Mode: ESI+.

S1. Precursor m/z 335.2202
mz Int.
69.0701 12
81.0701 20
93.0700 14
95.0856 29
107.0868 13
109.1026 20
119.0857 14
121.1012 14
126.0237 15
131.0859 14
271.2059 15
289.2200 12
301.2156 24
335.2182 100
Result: Assigned ions: 109.1026 C8H13+, 95.0856 C7H11+, 81.0701 C6H9+. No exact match. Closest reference: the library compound, CC1CCC2(CO)C(C(=O)O)=CCCC2C1(C)CCC(CO)CCO ([M+H-2H2O]+ 319.2268), shifted by +15.9949 (+O). Ion formula C20H31O4+. The scaffold is a hypothesis. Retention time: 5.0 min.

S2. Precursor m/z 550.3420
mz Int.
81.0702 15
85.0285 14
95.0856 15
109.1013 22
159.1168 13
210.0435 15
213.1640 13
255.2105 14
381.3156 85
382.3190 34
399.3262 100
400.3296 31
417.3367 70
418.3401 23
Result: Peaks explained: 417.3367 C24H49O3S+, 399.3262 C24H47O2S+. C27H52NO8S+; most likely C27H48O8S as [M+NH4]+. No structure assigned. Estimated probability 0.94. Retention time: 3.9 min.
Ranked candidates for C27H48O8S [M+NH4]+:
- CC(CCCC(C)(O)COS(=O)(=O)O)C1CCC2C3C(O)CC4CC(O)CCC4(C)C3CC(O)C12C, p=14%
- 5b-Cyprinol sulfate, CC(CCCC(CO)COS(=O)(=O)O)C1CCC2C3C(O)CC4CC(O)CCC4(C)C3CC(O)C12C, p=6%
- CC(CO)C(CCC(C)C1CCC2C3C(O)CC4CC(O)CCC4(C)C3CC(O)C12C)OS(=O)(=O)O (in silico), p=3%
- not listed, p=77%

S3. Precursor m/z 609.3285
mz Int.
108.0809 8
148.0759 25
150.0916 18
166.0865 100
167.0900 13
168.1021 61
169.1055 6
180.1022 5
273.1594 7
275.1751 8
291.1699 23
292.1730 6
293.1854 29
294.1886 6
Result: Composition C33H45N4O7+; not identified further. Estimated probability 0.96. Retention time: 3.9 min.

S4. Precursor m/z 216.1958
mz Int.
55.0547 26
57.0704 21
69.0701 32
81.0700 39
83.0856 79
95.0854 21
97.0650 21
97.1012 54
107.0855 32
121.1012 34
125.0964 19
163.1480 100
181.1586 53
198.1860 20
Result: Main product ions: 163.1480 C12H19+, 83.0856 C6H11+. Composition C12H26NO2+; not identified further. Estimated probability 1.00. Retention time: 3.5 min.

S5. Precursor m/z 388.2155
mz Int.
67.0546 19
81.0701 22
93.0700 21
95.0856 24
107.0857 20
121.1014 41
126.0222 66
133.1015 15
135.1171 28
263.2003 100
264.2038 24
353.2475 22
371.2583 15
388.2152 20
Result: Peaks explained: 263.2003 C17H27O2+, 126.0222 C2H8NO3S+, 121.1014 C9H13+. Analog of FA 18:3 amide of taurine; mass difference +1.9793, +O -CH2. Likely C19H33NO5S, observed as [M+H]+. The link is tentative. Retention time: 4.5 min.

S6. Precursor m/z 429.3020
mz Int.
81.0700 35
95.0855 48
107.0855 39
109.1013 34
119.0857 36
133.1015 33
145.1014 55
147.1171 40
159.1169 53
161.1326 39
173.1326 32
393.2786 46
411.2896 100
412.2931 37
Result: Fragments: 411.2896 C27H39O3+, 159.1169 C12H15+, 145.1014 C11H13+, 95.0855 C7H11+. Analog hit: 9-acetyl-17-hydroxy-10,14-dimethyl-20-oxahexacyclo[11.9.0.0<2,10>.0<4,9>.0<14, 19>.0<19,21>]docosane | CC(=O)C12CCCCC1CC1C3CC4OC45CC(O)CCC5(C)C3CCC12C | [M+H]+ | delta +42.0106 | +C2H2O. Ion C27H41O4+, neutral C27H40O4. The formula is firmer than the structure. Retention time: 4.3 min.

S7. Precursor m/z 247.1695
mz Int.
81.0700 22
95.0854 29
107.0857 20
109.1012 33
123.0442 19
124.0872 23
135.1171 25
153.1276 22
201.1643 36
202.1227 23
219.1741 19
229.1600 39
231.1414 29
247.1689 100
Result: Assigned ions: 229.1600 C16H21O+, 201.1643 C15H21+, 109.1012 C8H13+. Composition C16H23O2+; not identified further. Estimated probability 1.00. Retention time: 3.6 min.

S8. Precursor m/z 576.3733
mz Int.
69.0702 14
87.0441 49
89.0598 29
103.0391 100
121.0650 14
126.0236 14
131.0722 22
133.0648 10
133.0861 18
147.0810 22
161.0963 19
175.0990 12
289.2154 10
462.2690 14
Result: Fragments: 103.0391 C4H7O3+, 89.0598 C4H9O2+, 87.0441 C4H7O2+. Composition C29H54NO10+; not identified further. Estimated probability 0.94. Retention time: 4.6 min.

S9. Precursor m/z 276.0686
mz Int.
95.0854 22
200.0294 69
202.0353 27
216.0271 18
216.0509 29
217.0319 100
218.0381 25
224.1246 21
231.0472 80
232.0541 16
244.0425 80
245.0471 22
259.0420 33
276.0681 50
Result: Peaks explained: 259.0420 C14H11O3S+, 244.0425 C13H10NO2S+, 231.0472 C13H11O2S+, 217.0319 C12H9O2S+. Composition C14H14NO3S+; not identified further. Estimated probability 0.90. Retention time: 3.7 min.

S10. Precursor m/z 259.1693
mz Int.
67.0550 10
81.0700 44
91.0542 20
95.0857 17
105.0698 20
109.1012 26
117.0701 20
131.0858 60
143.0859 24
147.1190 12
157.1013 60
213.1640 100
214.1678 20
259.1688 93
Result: Peaks explained: 213.1640 C16H21+, 157.1013 C12H13+, 131.0858 C10H11+. Composition C17H23O2+; not identified further. Estimated probability 1.00. Retention time: 3.6 min.

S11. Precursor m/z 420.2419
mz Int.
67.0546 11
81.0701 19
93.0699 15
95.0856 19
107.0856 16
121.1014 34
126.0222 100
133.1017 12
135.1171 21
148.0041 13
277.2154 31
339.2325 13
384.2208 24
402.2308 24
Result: Main product ions: 126.0222 C2H8NO3S+, 121.1014 C9H13+. C20H38NO6S+; most likely C20H37NO6S as [M+H]+. No structure assigned. Estimated probability 0.84. Retention time: 4.5 min.

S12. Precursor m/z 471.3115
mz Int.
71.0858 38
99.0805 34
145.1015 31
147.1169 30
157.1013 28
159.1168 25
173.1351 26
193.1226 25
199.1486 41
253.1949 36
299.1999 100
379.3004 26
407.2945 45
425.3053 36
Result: Fragment formulas: 407.2945 C28H39O2+, 299.1999 C20H27O2+, 199.1486 C15H19+. Composition C29H43O5+; not identified further. Estimated probability 0.99. Retention time: 4.8 min.

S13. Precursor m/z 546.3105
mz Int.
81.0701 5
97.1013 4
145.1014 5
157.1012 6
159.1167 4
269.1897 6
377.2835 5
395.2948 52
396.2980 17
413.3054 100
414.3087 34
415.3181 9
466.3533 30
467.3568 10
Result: Peaks explained: 466.3533 C27H48NO5+, 413.3054 C24H45O3S+, 269.1897 C19H25O+. Composition C27H48NO8S+; not identified further. Estimated probability 0.97. Retention time: 4.5 min.

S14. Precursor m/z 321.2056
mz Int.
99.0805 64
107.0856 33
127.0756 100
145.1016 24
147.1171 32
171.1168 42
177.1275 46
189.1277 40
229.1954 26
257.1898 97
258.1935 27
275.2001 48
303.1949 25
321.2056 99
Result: Fragments: 257.1898 C18H25O+, 127.0756 C7H11O2+. C19H29O4+; most likely C19H28O4 as [M+H]+. No structure assigned. Estimated probability 0.72. Retention time: 4.2 min.

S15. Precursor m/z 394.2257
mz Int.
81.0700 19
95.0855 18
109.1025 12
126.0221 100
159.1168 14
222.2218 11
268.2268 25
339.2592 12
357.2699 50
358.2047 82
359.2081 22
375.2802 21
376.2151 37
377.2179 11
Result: Peaks explained: 376.2151 C18H34NO5S+, 358.2047 C18H32NO4S+, 268.2268 C16H30NO2+, 126.0221 C2H8NO3S+, 95.0855 C7H11+, 81.0700 C6H9+. C18H36NO6S+; most likely C18H35NO6S as [M+H]+. No structure assigned. Estimated probability 0.98. Retention time: 4.2 min.
Ranked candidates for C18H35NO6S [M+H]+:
- O=C(O)CCCCCCCCCCCCCCC(=O)NCCS(=O)(=O)O (in silico), p=19%
- not listed, p=81%

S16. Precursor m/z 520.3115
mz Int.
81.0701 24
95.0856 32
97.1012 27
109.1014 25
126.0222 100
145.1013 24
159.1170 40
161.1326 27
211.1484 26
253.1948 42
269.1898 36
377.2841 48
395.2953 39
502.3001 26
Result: Peaks explained: 377.2841 C27H37O+, 253.1948 C19H25+, 159.1170 C12H15+, 126.0222 C2H8NO3S+. Level 4: C29H46NO5S+. Retention time: 3.9 min.

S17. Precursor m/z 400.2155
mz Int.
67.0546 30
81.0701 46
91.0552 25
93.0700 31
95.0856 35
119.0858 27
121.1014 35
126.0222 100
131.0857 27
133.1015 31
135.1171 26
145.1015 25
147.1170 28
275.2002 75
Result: Fragment formulas: 275.2002 C18H27O2+, 126.0222 C2H8NO3S+, 121.1014 C9H13+, 81.0701 C6H9+. Level 3: related to FA 18:3 amide of taurine, with +O -H2 (+13.9793 Da). Likely C20H33NO5S, observed as [M+H]+. Most simply CH2 oxidized to a carbonyl, position undetermined. The scaffold is a hypothesis. Retention time: 4.5 min.

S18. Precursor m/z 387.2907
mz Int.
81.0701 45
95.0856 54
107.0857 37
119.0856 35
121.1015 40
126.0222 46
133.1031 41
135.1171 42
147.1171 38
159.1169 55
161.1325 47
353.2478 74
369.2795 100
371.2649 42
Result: Fragment formulas: 369.2795 C25H37O2+, 353.2478 C24H33O2+. Composition C25H39O3+; not identified further. Class: Steroids and steroid derivatives. Estimated probability 1.00. Retention time: 4.8 min.

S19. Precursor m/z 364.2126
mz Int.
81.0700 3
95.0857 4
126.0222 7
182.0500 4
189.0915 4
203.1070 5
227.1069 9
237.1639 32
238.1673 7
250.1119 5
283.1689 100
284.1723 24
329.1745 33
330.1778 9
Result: C20H30NO5+; most likely C20H26O5 as [M+NH4]+. No structure assigned. Estimated probability 0.97. Retention time: 3.9 min.
Ranked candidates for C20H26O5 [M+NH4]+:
- CC(C(=O)O)c1ccc2c(c1)C(O)CC1C(C)(C(=O)O)CCCC21C (in silico), p=8%
- CC(CO)c1ccc2c(c1)C(=O)CC1C(C)(C(=O)O)CCC(O)C21C, p=5%
- not listed, p=87%

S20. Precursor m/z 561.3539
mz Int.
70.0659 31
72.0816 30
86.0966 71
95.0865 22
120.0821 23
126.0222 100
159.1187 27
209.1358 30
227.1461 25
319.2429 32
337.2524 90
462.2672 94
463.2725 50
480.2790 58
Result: Peaks explained: 462.2672 C26H40NO4S+, 337.2524 C16H37N2O3S+, 126.0222 C2H8NO3S+. C28H53N2O7S+; most likely C28H49NO7S as [M+NH4]+. No structure assigned. Estimated probability 0.94. Retention time: 3.6 min.

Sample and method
Source: Mus musculus
Instrument: Q-Exactive
Preparation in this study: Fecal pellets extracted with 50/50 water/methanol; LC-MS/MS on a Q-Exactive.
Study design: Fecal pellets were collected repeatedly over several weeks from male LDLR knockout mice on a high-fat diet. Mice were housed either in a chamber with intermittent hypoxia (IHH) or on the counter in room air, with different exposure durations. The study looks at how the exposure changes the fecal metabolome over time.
Sample metadata: extract: 50/50 water/methanol; time: collection 2; treatment: intermittent hypoxia (IHH); material: feces; latitude and longitude as deposited: 32.84 N, 117.26 W; medium: high-fat diet; dose: 6 weeks; genotype: LDLR knockout; cage: 6; setting: In chamber
Project: Mouse Fecal Metabolites
